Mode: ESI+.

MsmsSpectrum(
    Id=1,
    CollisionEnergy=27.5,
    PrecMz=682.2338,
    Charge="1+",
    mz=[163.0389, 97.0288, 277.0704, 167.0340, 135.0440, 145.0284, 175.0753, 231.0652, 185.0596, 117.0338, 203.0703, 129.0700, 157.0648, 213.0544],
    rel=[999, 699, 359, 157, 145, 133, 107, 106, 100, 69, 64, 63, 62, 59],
    label=["C9H7O3+", "C5H5O2+", "C14H13O6+", "C8H7O4+", "C8H7O2+", "C9H5O2+", "C11H11O2+", "C13H11O4+", "C12H9O2+", "C8H5O+", "C12H11O3+", "C10H9+", "C11H9O+", "C13H9O3+"]
)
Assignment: The ion is C31H40NO16+.

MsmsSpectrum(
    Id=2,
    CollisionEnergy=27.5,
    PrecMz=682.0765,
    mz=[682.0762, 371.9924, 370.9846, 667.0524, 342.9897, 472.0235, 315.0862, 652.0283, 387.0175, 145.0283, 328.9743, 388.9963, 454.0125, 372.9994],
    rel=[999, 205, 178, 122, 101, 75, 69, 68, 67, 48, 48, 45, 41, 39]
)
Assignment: Not annotated.

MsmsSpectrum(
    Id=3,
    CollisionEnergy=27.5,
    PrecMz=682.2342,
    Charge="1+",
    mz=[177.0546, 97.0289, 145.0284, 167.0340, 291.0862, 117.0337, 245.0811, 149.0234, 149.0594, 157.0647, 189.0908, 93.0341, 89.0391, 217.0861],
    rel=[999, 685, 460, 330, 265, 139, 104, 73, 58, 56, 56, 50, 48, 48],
    label=["C10H9O3+", "C5H5O2+", "C9H5O2+", "C8H7O4+", "C15H15O6+", "C8H5O+", "C14H13O4+", "C8H5O3+", "C9H9O2+", "C11H9O+", "C12H13O2+", "C6H5O+", "C7H5+", "C13H13O3+"]
)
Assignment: The ion is C31H40NO16+. Class: Cinnamic acids and derivatives.

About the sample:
Study organism: Scutellaria barbata
MS platform: Q Exactive
Project: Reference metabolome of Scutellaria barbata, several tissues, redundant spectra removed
